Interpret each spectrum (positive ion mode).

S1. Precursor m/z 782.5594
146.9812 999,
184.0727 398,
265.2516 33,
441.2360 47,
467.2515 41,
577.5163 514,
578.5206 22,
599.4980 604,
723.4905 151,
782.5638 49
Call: Lipid PC 34:1 (C42H82NO8P, [M+Na]+); chains and positions are not fixed. Retention time: 55.8 min.
Peak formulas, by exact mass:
  782.5638 C42H82NNaO8P+ (precursor)
  723.4905 C39H73NaO8P+ loss of C3H9N
  467.2515 C23H41NaO6P+
  441.2360 C21H39NaO6P+
  146.9812 C2H5NaO4P+

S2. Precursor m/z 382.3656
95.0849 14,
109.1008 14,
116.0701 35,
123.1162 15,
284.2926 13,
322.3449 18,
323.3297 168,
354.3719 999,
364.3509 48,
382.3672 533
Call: C24H48NO2+; most likely C24H47NO2 as [M+H]+. No structure assigned. Retention time: 33.0 min.
Peak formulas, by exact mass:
  382.3672 C24H48NO2+ (precursor)
  354.3719 C23H48NO+ loss of CO
  323.3297 C22H43O+ loss of C2H5NO

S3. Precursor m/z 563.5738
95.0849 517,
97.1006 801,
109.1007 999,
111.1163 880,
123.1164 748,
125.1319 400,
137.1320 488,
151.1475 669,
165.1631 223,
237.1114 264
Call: C38H75O2+; most likely C38H74O2 as [M+H]+. No structure assigned. Retention time: 57.9 min.
Peak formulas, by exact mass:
  165.1631 C12H21+
  151.1475 C11H19+
  137.1320 C10H17+
  125.1319 C9H17+
  123.1164 C9H15+
  111.1163 C8H15+
  109.1007 C8H13+
  97.1006 C7H13+
  95.0849 C7H11+

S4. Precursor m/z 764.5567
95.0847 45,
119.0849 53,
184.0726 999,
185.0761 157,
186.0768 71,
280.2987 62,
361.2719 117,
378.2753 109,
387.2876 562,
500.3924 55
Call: [M+H]+ of PC O-36:6, C44H78NO7P (rule-based lipid annotation). Sum composition; the individual chains are not resolved. Retention time: 58.0 min.
Peak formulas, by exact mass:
  387.2876 C25H39O3+
  378.2753 C19H41NO4P+
  361.2719 C23H37O3+
  280.2987 C19H38N+
  184.0726 C5H15NO4P+
  119.0849 C9H11+
  95.0847 C7H11+

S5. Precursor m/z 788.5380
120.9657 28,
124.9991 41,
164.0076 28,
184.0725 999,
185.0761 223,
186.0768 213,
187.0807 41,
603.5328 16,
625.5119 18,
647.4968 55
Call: Lipid PS 36:2 (C42H78NO10P, [M+H]+); chains and positions are not fixed. Retention time: 54.4 min.
Peak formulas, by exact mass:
  647.4968 C36H72O7P+
  184.0725 C5H15NO4P+
  124.9991 C2H6O4P+

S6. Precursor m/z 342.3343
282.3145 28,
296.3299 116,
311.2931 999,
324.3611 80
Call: Composition C21H44NO2+; not identified further. Retention time: 40.9 min.
Peak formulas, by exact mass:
  311.2931 C20H39O2+ loss of CH5N
  296.3299 C20H42N+ loss of CH2O2

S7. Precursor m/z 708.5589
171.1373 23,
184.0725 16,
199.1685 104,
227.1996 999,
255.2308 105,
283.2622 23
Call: C38H78NO10+; most likely C38H74O10 as [M+NH4]+. No structure assigned. Retention time: 41.1 min.
Structure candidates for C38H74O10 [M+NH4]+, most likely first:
  0.48 CCCCCCCCCCCC(=O)OCCOCCOCCOCCOCCOCCOCCOC(=O)CCCCCCCCCCC
  0.52 none of these
Peak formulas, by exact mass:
  255.2308 C16H31O2+
  227.1996 C14H27O2+
  199.1685 C12H23O2+

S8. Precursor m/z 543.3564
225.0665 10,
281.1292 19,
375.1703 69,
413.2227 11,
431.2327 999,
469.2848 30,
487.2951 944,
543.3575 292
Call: C33H52O4P+; most likely C33H51O4P as [M+H]+. No structure assigned. Retention time: 38.6 min.
Structure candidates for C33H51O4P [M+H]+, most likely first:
  0.14 CCC(C)OP1(=O)Oc2c(cc(C(C)(C)C)cc2C(C)(C)C)Cc2cc(C(C)(C)C)cc(C(C)(C)C)c2O1
  0.86 none of these
Peak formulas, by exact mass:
  543.3575 C33H52O4P+ (precursor)
  487.2951 C29H44O4P+ loss of C4H8
  431.2327 C25H36O4P+
  375.1703 C21H28O4P+

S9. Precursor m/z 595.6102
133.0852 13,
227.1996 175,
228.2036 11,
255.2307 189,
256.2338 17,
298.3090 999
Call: Composition C38H79N2O2+; not identified further. Retention time: 35.9 min.
Peak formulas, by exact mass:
  298.3090 C19H40NO+
  255.2307 C16H31O2+
  227.1996 C14H27O2+

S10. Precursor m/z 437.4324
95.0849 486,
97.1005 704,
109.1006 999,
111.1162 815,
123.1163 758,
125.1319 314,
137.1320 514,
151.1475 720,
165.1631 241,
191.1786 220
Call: Composition C29H57O2+; not identified further. Retention time: 39.5 min.
Peak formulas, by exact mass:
  191.1786 C14H23+
  165.1631 C12H21+
  151.1475 C11H19+
  137.1320 C10H17+
  125.1319 C9H17+
  123.1163 C9H15+
  111.1162 C8H15+
  109.1006 C8H13+
  97.1005 C7H13+
  95.0849 C7H11+

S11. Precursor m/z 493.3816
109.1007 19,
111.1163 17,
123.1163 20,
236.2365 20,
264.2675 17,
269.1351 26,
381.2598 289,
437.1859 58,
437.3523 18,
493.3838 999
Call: C28H54NaO5+; most likely C28H54O5 as [M+Na]+. No structure assigned. Retention time: 53.5 min.
Structure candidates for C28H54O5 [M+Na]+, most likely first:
  0.05 dioctyl 2-(8-hydroxyoctyl)-2-methylpropanedioate, CCCCCCCCOC(=O)C(C)(CCCCCCCCO)C(=O)OCCCCCCCC
  0.05 2-ethylhexyl 6-[6-(2-ethylhexoxy)-6-oxohexoxy]hexanoate, CCCCC(CC)COC(=O)CCCCCOCCCCCC(=O)OCC(CC)CCCC
  0.90 none of these
Peak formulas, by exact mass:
  493.3838 C28H54NaO5+ (precursor)
  381.2598 C20H38NaO5+
  269.1351 C12H22NaO5+
  123.1163 C9H15+
  111.1163 C8H15+
  109.1007 C8H13+

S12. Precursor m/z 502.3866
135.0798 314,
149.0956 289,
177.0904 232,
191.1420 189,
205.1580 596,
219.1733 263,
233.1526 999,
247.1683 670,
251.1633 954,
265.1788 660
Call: Precursor ion composition C31H52NO4+; no structure assigned. Retention time: 34.3 min.
Peak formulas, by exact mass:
  265.1788 C16H25O3+
  251.1633 C15H23O3+
  247.1683 C16H23O2+
  233.1526 C15H21O2+
  219.1733 C15H23O+
  205.1580 C14H21O+
  191.1420 C13H19O+
  177.0904 C11H13O2+
  149.0956 C10H13O+
  135.0798 C9H11O+

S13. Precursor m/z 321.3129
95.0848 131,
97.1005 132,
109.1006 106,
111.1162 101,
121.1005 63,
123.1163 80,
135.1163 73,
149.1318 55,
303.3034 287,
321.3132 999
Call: Composition C22H41O+; not identified further. Likely class: Fatty Acyls. Retention time: 43.1 min.
Peak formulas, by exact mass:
  321.3132 C22H41O+ (precursor)
  303.3034 C22H39+ loss of H2O
  149.1318 C11H17+
  135.1163 C10H15+
  123.1163 C9H15+
  121.1005 C9H13+
  111.1162 C8H15+
  109.1006 C8H13+
  97.1005 C7H13+
  95.0848 C7H11+

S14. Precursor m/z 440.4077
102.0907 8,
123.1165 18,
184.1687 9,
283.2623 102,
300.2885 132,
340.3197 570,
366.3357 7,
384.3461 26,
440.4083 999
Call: C27H54NO3+; most likely C27H53NO3 as [M+H]+. No structure assigned. Retention time: 43.2 min.
Structure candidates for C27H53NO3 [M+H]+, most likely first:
  0.20 CCCCCCCCCCCCCCCC(=O)OCCN1C(C)(C)CC(O)CC1(C)C (in silico)
  0.80 none of these
Peak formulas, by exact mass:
  440.4083 C27H54NO3+ (precursor)
  384.3461 C23H46NO3+ loss of C4H8
  340.3197 C21H42NO2+
  300.2885 C18H38NO2+
  283.2623 C18H35O2+

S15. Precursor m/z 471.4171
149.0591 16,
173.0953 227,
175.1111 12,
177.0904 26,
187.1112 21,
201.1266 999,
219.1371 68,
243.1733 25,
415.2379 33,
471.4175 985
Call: Best ion formula, uncertain: C32H55O2+. Retention time: 56.3 min.
Peak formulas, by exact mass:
  471.4175 C32H55O2+ (precursor)
  219.1371 C14H19O2+
  201.1266 C14H17O+
  173.0953 C12H13O+

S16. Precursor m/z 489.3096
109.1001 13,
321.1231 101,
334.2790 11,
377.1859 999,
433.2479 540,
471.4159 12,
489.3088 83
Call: C29H46O4P+; most likely C29H45O4P as [M+H]+. No structure assigned. Retention time: 35.7 min.
Structure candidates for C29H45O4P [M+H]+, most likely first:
  0.37 bis(2,4-ditert-butylphenyl) methyl phosphate, COP(=O)(Oc1ccc(C(C)(C)C)cc1C(C)(C)C)Oc1ccc(C(C)(C)C)cc1C(C)(C)C
  0.63 none of these
Peak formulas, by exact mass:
  489.3088 C29H46O4P+ (precursor)
  433.2479 C25H38O4P+ loss of C4H8
  377.1859 C21H30O4P+
  321.1231 C17H22O4P+

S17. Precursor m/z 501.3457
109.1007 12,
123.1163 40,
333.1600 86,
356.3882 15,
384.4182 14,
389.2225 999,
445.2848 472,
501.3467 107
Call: C31H50O3P+; most likely C31H49O3P as [M+H]+. No structure assigned. Retention time: 45.5 min.
Peak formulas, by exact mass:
  501.3467 C31H50O3P+ (precursor)
  445.2848 C27H42O3P+ loss of C4H8
  389.2225 C23H34O3P+
  333.1600 C19H26O3P+
  123.1163 C9H15+

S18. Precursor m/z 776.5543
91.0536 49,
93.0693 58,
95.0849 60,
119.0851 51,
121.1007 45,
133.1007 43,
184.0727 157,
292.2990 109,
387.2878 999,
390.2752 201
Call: Composition C45H79NO7P+; not identified further. Retention time: 56.3 min.
Peak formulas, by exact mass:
  390.2752 C20H41NO4P+
  387.2878 C25H39O3+
  292.2990 C20H38N+
  184.0727 C5H15NO4P+
  133.1007 C10H13+
  121.1007 C9H13+
  119.0851 C9H11+
  95.0849 C7H11+
  93.0693 C7H9+
  91.0536 C7H7+

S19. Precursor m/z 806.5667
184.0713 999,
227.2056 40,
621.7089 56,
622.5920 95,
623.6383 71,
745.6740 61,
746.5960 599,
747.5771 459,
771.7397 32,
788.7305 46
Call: Level 3: PC 38:6 | C46H80NO8P | [M+H]+. Only the total of carbons and double bonds is known. Retention time: 53.2 min.
Peak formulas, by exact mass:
  622.5920 C43H76NO+
  184.0713 C9H12O4+•

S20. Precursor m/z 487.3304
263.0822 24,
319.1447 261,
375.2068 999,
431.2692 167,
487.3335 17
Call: C30H48O3P+; most likely C30H47O3P as [M+H]+. No structure assigned. Likely class: Benzene and substituted derivatives. Retention time: 39.5 min.
Structure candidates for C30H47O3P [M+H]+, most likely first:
  0.08 CCP(=O)(Oc1ccc(C(C)(C)C)cc1C(C)(C)C)Oc1ccc(C(C)(C)C)cc1C(C)(C)C (in silico)
  0.06 bis(2,4-ditert-butyl-6-methylphenyl) hydrogen phosphite, Cc1cc(C(C)(C)C)cc(C(C)(C)C)c1OP(O)Oc1c(C)cc(C(C)(C)C)cc1C(C)(C)C
  0.04 bis(2,4-ditert-butylphenyl) ethyl phosphite, CCOP(Oc1ccc(C(C)(C)C)cc1C(C)(C)C)Oc1ccc(C(C)(C)C)cc1C(C)(C)C
  0.04 bis(2,6-ditert-butyl-4-methylphenyl) hydrogen phosphite, Cc1cc(C(C)(C)C)c(OP(O)Oc2c(C(C)(C)C)cc(C)cc2C(C)(C)C)c(C(C)(C)C)c1
  0.78 none of these
Peak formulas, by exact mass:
  487.3335 C30H48O3P+ (precursor)
  431.2692 C26H40O3P+ loss of C4H8
  375.2068 C22H32O3P+
  319.1447 C18H24O3P+

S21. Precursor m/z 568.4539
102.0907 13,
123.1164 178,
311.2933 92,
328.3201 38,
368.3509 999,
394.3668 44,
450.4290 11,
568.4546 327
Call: Best ion formula, uncertain: C33H62NO6+. Retention time: 39.3 min.
Peak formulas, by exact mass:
  568.4546 C33H62NO6+ (precursor)
  394.3668 C25H48NO2+
  368.3509 C23H46NO2+
  311.2933 C20H39O2+
  123.1164 C9H15+

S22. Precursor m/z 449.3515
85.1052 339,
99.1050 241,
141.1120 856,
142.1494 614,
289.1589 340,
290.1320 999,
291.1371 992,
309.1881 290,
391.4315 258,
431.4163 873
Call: No confident match or formula. Retention time: 48.3 min.

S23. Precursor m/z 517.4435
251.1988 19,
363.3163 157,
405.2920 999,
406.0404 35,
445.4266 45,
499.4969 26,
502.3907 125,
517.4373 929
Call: No confident match or formula. Retention time: 40.6 min.

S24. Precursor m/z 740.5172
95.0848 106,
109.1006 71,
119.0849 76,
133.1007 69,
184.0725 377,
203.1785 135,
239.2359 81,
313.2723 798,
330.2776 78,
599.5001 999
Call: Composition C41H75NO8P+; not identified further. Likely class: Glycerophospholipids. Retention time: 54.4 min.
Peak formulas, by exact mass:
  599.5001 C39H67O4+
  330.2776 C22H36NO+
  313.2723 C19H37O3+
  239.2359 C16H31O+
  203.1785 C15H23+
  184.0725 C5H15NO4P+
  133.1007 C10H13+
  119.0849 C9H11+
  109.1006 C8H13+
  95.0848 C7H11+

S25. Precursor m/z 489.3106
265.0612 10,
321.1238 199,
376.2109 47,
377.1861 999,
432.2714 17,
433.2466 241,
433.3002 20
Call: C29H46O4P+; most likely C29H45O4P as [M+H]+. No structure assigned. Retention time: 38.8 min.
Structure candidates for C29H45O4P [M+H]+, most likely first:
  0.37 bis(2,4-ditert-butylphenyl) methyl phosphate, COP(=O)(Oc1ccc(C(C)(C)C)cc1C(C)(C)C)Oc1ccc(C(C)(C)C)cc1C(C)(C)C
  0.63 none of these
Peak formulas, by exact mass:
  433.2466 C25H38O4P+ loss of C4H8
  377.1861 C21H30O4P+
  321.1238 C17H22O4P+

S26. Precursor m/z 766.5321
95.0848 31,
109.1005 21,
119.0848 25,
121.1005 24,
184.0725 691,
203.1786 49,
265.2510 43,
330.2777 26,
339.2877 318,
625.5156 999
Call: Composition C43H77NO8P+; not identified further. Retention time: 54.2 min.
Peak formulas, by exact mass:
  625.5156 C41H69O4+
  339.2877 C21H39O3+
  265.2510 C18H33O+
  203.1786 C15H23+
  184.0725 C5H15NO4P+

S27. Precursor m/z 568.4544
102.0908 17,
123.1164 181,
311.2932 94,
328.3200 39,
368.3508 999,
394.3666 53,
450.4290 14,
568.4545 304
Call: Best ion formula, uncertain: C33H62NO6+. Retention time: 38.3 min.
Peak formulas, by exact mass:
  568.4545 C33H62NO6+ (precursor)
  394.3666 C25H48NO2+
  368.3508 C23H46NO2+
  311.2932 C20H39O2+
  123.1164 C9H15+

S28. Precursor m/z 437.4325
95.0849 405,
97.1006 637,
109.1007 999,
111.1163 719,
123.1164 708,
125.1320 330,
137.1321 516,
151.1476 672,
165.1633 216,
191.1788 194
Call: Composition C29H57O2+; not identified further. Retention time: 37.4 min.
Peak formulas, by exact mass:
  191.1788 C14H23+
  165.1633 C12H21+
  151.1476 C11H19+
  137.1321 C10H17+
  125.1320 C9H17+
  123.1164 C9H15+
  111.1163 C8H15+
  109.1007 C8H13+
  97.1006 C7H13+
  95.0849 C7H11+

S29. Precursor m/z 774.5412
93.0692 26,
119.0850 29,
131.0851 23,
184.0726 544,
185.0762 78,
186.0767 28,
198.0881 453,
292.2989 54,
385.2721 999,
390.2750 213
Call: Composition C45H77NO7P+; not identified further. Likely class: Glycerophospholipids. Retention time: 56.1 min.
Peak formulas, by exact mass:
  390.2750 C20H41NO4P+
  385.2721 C25H37O3+
  292.2989 C20H38N+
  198.0881 C6H17NO4P+
  184.0726 C5H15NO4P+

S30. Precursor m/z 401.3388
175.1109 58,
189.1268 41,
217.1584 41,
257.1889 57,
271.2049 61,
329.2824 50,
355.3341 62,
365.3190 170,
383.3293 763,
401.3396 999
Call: Composition C27H45O2+; not identified further. Retention time: 35.7 min.
Peak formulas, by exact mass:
  401.3396 C27H45O2+ (precursor)
  383.3293 C27H43O+ loss of H2O
  365.3190 C27H41+ loss of 2 H2O
  355.3341 C26H43+ loss of CH2O2
  329.2824 C23H37O+ loss of C4H8O
  271.2049 C19H27O+
  257.1889 C18H25O+
  217.1584 C15H21O+
  189.1268 C13H17O+
  175.1109 C12H15O+

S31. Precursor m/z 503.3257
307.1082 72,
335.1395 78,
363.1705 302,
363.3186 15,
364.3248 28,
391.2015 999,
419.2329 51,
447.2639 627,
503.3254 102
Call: C30H48O4P+; most likely C30H47O4P as [M+H]+. No structure assigned. Retention time: 42.4 min.
Peak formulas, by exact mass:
  503.3254 C30H48O4P+ (precursor)
  447.2639 C26H40O4P+ loss of C4H8
  419.2329 C24H36O4P+ loss of C6H12
  391.2015 C22H32O4P+
  363.1705 C20H28O4P+
  335.1395 C18H24O4P+
  307.1082 C16H20O4P+

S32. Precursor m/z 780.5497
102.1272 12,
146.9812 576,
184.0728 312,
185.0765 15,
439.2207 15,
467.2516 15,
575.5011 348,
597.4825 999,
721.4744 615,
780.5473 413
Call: C42H80NNaO8P+; most likely C42H80NO8P as [M+Na]+. No structure assigned. Retention time: 53.2 min.
Peak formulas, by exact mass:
  780.5473 C42H80NNaO8P+ (precursor)
  721.4744 C39H71NaO8P+ loss of C3H9N
  146.9812 C2H5NaO4P+

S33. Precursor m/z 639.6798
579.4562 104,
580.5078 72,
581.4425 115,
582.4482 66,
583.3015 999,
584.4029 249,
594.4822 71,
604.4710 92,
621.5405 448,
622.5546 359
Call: Unassigned. Retention time: 41.4 min.

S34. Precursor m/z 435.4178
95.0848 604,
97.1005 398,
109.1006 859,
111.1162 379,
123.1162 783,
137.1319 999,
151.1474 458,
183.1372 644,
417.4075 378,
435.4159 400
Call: Composition C29H55O2+; not identified further. Retention time: 53.2 min.
Peak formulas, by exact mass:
  435.4159 C29H55O2+ (precursor)
  417.4075 C29H53O+ loss of H2O
  183.1372 C11H19O2+
  151.1474 C11H19+
  137.1319 C10H17+
  123.1162 C9H15+
  111.1162 C8H15+
  109.1006 C8H13+
  97.1005 C7H13+
  95.0848 C7H11+

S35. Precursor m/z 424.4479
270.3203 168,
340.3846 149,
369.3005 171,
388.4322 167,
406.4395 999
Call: Composition C28H58NO+; not identified further. Retention time: 57.6 min.
Peak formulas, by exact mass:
  406.4395 C28H56N+ loss of H2O

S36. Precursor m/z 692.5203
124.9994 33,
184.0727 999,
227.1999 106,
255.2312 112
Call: C37H75NO8P+; most likely C37H74NO8P as [M+H]+. No structure assigned. Likely class: Glycerophospholipids. Retention time: 49.3 min.
Peak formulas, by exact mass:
  255.2312 C16H31O2+
  227.1999 C14H27O2+
  184.0727 C5H15NO4P+

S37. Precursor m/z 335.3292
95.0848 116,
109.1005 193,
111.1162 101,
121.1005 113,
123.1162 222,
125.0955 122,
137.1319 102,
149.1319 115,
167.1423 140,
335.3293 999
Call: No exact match. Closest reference: Lactobacillic acid, CCCCCCC1CC1CCCCCCCCCC(=O)O ([M+H-H2O]+ 279.2682), shifted by +56.0626 (+C4H8). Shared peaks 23, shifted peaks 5. Ion formula C23H43O+. The formula is firmer than the structure. Retention time: 36.6 min.
Peak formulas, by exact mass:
  335.3293 C23H43O+ (precursor)
  167.1423 C11H19O+
  149.1319 C11H17+
  137.1319 C10H17+
  125.0955 C8H13O+
  123.1162 C9H15+
  121.1005 C9H13+
  111.1162 C8H15+
  109.1005 C8H13+
  95.0848 C7H11+

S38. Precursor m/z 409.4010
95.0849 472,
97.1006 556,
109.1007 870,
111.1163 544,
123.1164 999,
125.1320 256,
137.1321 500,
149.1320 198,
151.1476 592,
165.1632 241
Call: C27H53O2+; most likely C27H52O2 as [M+H]+. No structure assigned. Retention time: 37.3 min.
Peak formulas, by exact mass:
  165.1632 C12H21+
  151.1476 C11H19+
  149.1320 C11H17+
  137.1321 C10H17+
  125.1320 C9H17+
  123.1164 C9H15+
  111.1163 C8H15+
  109.1007 C8H13+
  97.1006 C7H13+
  95.0849 C7H11+

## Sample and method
Species: Homo sapiens
Mass spectrometer: LTQ Orbitrap Velos
Time: 48 h
Material: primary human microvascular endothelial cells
Treatment: icMERS-CoV infection
Extract: MPLEx chloroform phase (lipids)
Method: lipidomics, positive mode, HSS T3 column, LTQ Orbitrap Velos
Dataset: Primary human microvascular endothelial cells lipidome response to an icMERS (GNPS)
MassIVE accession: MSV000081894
